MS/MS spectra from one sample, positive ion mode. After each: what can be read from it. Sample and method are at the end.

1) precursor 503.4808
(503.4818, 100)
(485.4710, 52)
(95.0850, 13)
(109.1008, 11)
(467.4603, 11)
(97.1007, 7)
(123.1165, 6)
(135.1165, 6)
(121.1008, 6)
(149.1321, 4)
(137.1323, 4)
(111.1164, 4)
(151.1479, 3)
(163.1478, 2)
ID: The ion is C34H63O2+. Likely class: Fatty Acyls. (p = 0.92). Retention time: 13.2 min.
Peak formulas, by exact mass: m/z 503.4818 precursor; m/z 485.4710 C34H61O+ loss of H2O; m/z 467.4603 C34H59+ loss of 2 H2O; m/z 163.1478 C12H19+; m/z 151.1479 C11H19+; m/z 149.1321 C11H17+; m/z 137.1323 C10H17+; m/z 135.1165 C10H15+; m/z 123.1165 C9H15+; m/z 121.1008 C9H13+; m/z 111.1164 C8H15+; m/z 109.1008 C8H13+; m/z 97.1007 C7H13+; m/z 95.0850 C7H11+

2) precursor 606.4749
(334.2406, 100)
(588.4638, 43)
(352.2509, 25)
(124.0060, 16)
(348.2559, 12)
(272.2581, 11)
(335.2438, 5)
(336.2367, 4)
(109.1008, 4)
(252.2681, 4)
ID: Ion formula probably C33H68NO6S+. (p = 0.63). Retention time: 13.3 min.
Peak formulas, by exact mass: m/z 588.4638 C33H66NO5S+ loss of H2O; m/z 352.2509 C17H38NO4S+; m/z 348.2559 C18H38NO3S+; m/z 336.2367 C16H34NO6+; m/z 334.2406 C17H36NO3S+; m/z 272.2581 C16H34NO2+; m/z 252.2681 C17H34N+; m/z 124.0060 C2H6NO3S+; m/z 109.1008 C8H13+

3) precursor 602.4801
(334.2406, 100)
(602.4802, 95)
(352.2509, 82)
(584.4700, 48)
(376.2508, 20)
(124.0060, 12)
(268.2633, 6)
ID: Ion formula probably C34H68NO5S+. This ion alone may not settle the call. (p = 0.87). Retention time: 13.5 min.
Peak formulas, by exact mass: m/z 602.4802 precursor; m/z 584.4700 C34H66NO4S+ loss of H2O; m/z 376.2508 C19H38NO4S+; m/z 352.2509 C17H38NO4S+; m/z 334.2406 C17H36NO3S+; m/z 268.2633 C17H34NO+; m/z 124.0060 C2H6NO3S+

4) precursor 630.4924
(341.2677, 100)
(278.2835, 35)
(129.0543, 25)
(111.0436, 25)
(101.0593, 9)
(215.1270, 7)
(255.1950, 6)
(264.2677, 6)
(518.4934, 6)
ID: The ion is C35H68NO8+. Likely class: Fatty Acyls. (p = 0.99). Retention time: 14.4 min.
Peak formulas, by exact mass: m/z 518.4934 C34H64NO2+; m/z 341.2677 C20H37O4+; m/z 278.2835 C19H36N+; m/z 264.2677 C18H34N+; m/z 255.1950 C15H27O3+; m/z 215.1270 C11H19O4+; m/z 129.0543 C6H9O3+; m/z 111.0436 C6H7O2+; m/z 101.0593 C5H9O2+

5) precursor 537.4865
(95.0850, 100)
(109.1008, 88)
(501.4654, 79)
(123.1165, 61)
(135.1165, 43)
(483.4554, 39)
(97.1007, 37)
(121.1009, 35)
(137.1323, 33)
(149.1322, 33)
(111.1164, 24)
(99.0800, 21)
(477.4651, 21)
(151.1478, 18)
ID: The ion is C34H65O4+. Likely class: Fatty Acyls. (p = 1.00). Retention time: 14.6 min.
Peak formulas, by exact mass: m/z 501.4654 C34H61O2+ loss of 2 H2O; m/z 483.4554 C34H59O+ loss of 3 H2O; m/z 477.4651 C32H61O2+ loss of C2H4O2; m/z 151.1478 C11H19+; m/z 149.1322 C11H17+; m/z 137.1323 C10H17+; m/z 135.1165 C10H15+; m/z 123.1165 C9H15+; m/z 121.1009 C9H13+; m/z 111.1164 C8H15+; m/z 109.1008 C8H13+; m/z 99.0800 C6H11O+; m/z 97.1007 C7H13+; m/z 95.0850 C7H11+

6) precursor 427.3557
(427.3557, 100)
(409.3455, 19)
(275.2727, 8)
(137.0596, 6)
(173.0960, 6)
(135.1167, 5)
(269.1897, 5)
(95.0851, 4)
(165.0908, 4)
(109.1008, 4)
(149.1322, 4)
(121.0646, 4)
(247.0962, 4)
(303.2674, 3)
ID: The ion is C29H47O2+. (p = 0.99). Retention time: 14.8 min.
Peak formulas, by exact mass: m/z 427.3557 precursor; m/z 409.3455 C29H45O+ loss of H2O; m/z 303.2674 C21H35O+; m/z 275.2727 C20H35+; m/z 269.1897 C19H25O+; m/z 173.0960 C12H13O+; m/z 165.0908 C10H13O2+; m/z 149.1322 C11H17+; m/z 137.0596 C8H9O2+; m/z 135.1167 C10H15+; m/z 121.0646 C8H9O+; m/z 109.1008 C8H13+; m/z 95.0851 C7H11+

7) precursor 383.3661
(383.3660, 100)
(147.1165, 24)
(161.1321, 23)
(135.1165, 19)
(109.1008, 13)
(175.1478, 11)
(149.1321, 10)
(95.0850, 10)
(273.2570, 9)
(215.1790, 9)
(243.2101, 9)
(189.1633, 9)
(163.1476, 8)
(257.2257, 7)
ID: The ion is C28H47+. Likely class: Steroids and steroid derivatives. (p = 1.00). Retention time: 15.0 min.
Possible structures (probability): Campesterol, CC(C)C(C)CCC(C)C1CCC2C3CC=C4CC(O)CCC4(C)C3CCC12C as [M+H-H2O]+: 0.26; 6alpha-hydroxycampestanol, CC(C)C(C)CCC(C)C1CCC2C3CC(O)C4CC(O)CCC4(C)C3CCC12C as [M+H-2H2O]+: 0.04; other: 0.70
Peak formulas, by exact mass: m/z 383.3660 precursor; m/z 273.2570 C20H33+; m/z 257.2257 C19H29+; m/z 243.2101 C18H27+; m/z 215.1790 C16H23+; m/z 189.1633 C14H21+; m/z 175.1478 C13H19+; m/z 163.1476 C12H19+; m/z 161.1321 C12H17+; m/z 149.1321 C11H17+; m/z 147.1165 C11H15+; m/z 135.1165 C10H15+; m/z 109.1008 C8H13+; m/z 95.0850 C7H11+

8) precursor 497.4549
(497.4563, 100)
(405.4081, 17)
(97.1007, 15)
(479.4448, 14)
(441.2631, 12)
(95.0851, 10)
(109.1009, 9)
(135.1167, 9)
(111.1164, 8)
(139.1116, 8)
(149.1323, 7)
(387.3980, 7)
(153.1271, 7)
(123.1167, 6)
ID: The ion is C31H61O4+. (p = 0.97). Retention time: 15.3 min.
Peak formulas, by exact mass: m/z 497.4563 precursor; m/z 479.4448 C31H59O3+ loss of H2O; m/z 405.4081 C28H53O+ loss of C3H8O3; m/z 387.3980 C28H51+; m/z 153.1271 C10H17O+; m/z 149.1323 C11H17+; m/z 139.1116 C9H15O+; m/z 135.1167 C10H15+; m/z 123.1167 C9H15+; m/z 111.1164 C8H15+; m/z 109.1009 C8H13+; m/z 97.1007 C7H13+; m/z 95.0851 C7H11+

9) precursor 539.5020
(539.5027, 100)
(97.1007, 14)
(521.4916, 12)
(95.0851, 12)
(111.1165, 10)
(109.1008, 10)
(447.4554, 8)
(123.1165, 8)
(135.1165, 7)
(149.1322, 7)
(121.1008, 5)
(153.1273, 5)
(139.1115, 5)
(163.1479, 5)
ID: The ion is C34H67O4+. (p = 0.96). Retention time: 15.3 min.
Peak formulas, by exact mass: m/z 539.5027 precursor; m/z 521.4916 C34H65O3+ loss of H2O; m/z 447.4554 C31H59O+ loss of C3H8O3; m/z 163.1479 C12H19+; m/z 153.1273 C10H17O+; m/z 149.1322 C11H17+; m/z 139.1115 C9H15O+; m/z 135.1165 C10H15+; m/z 123.1165 C9H15+; m/z 121.1008 C9H13+; m/z 111.1165 C8H15+; m/z 109.1008 C8H13+; m/z 97.1007 C7H13+; m/z 95.0851 C7H11+

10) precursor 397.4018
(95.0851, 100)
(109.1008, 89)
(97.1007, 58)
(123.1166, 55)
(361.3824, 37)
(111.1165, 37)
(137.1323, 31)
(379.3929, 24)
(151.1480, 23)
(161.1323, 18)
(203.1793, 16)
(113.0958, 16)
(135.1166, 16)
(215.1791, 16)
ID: C26H53O2+; most likely C26H52O2 as [M+H]+. No structure assigned. Likely class: Fatty Acyls. (p = 0.78). Retention time: 15.5 min.
Peak formulas, by exact mass: m/z 379.3929 C26H51O+ loss of H2O; m/z 361.3824 C26H49+ loss of 2 H2O; m/z 151.1480 C11H19+; m/z 137.1323 C10H17+; m/z 135.1166 C10H15+; m/z 123.1166 C9H15+; m/z 113.0958 C7H13O+; m/z 111.1165 C8H15+; m/z 109.1008 C8H13+; m/z 97.1007 C7H13+; m/z 95.0851 C7H11+

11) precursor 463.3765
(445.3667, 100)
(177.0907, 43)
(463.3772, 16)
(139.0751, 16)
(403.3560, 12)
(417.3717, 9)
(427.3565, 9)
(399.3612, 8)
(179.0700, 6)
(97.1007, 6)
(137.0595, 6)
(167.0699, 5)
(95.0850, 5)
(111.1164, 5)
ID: C29H51O4+; most likely C29H50O4 as [M+H]+. No structure assigned. (p = 0.86). Retention time: 15.8 min.
Possible structures for C29H50O4 [M+H]+ (probability): CC1=C(C)C(=O)C2(CCC(C)(O)CCCC(C)CCCC(C)CCCC(C)C)OC2(C)C1=O: 0.12; Alpha-Tocospiro A, CC(=O)C1(O)C(C)=C(C)C(=O)C12CCC(C)(CCCC(C)CCCC(C)CCCC(C)C)O2: 0.11; CC1=C(CCC(C)(O)CCCC(C)CCCC(C)CCCC(C)C)C(=O)C2(C)OC2(C)C1=O: 0.11; CC(=O)C12OC(C)(CCCC(C)CCCC(C)CCCC(C)C)CCC1(O)C(=O)C(C)=C2C: 0.05; CC1=C2CCC(C)(CCCC(C)CCCC(C)CCCC(C)C)OC23OC3(C)C(C)(O)C1=O: 0.03; other: 0.58
Peak formulas, by exact mass: m/z 463.3772 precursor; m/z 445.3667 C29H49O3+ loss of H2O; m/z 427.3565 C29H47O2+ loss of 2 H2O; m/z 417.3717 C28H49O2+ loss of CH2O2; m/z 403.3560 C27H47O2+ loss of C2H4O2; m/z 399.3612 C28H47O+ loss of CH2O2 + H2O; m/z 179.0700 C10H11O3+; m/z 177.0907 C11H13O2+; m/z 167.0699 C9H11O3+; m/z 139.0751 C8H11O2+; m/z 137.0595 C8H9O2+; m/z 111.1164 C8H15+; m/z 97.1007 C7H13+; m/z 95.0850 C7H11+

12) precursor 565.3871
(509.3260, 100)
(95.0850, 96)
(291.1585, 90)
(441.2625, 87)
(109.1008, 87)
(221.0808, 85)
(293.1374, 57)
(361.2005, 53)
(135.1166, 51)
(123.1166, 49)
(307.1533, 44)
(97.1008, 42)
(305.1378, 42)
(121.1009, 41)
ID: The ion is C36H53O5+. Likely class: Prenol lipids. (p = 0.92). Retention time: 15.9 min.
Peak formulas, by exact mass: m/z 509.3260 C32H45O5+ loss of C4H8; m/z 441.2625 C27H37O5+; m/z 361.2005 C21H29O5+; m/z 307.1533 C17H23O5+; m/z 305.1378 C17H21O5+; m/z 293.1374 C16H21O5+; m/z 291.1585 C17H23O4+; m/z 221.0808 C12H13O4+; m/z 135.1166 C10H15+; m/z 123.1166 C9H15+; m/z 121.1009 C9H13+; m/z 109.1008 C8H13+; m/z 97.1008 C7H13+; m/z 95.0850 C7H11+

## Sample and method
Source given for the study: soil microbial community
MS platform: LTQ Orbitrap Velos Pro
Study design: Arid grassland soil was dried at 45 C for 7 days to simulate summer drought, then wet to 19% water content. The soil lipidome was profiled over the first 180 min after wet-up, compared with the dry soil at 0 min.
Material: arid grassland soil
Method: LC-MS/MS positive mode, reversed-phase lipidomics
Treatment: dry soil, no rewetting
Time: 0 min after wet-up
Project: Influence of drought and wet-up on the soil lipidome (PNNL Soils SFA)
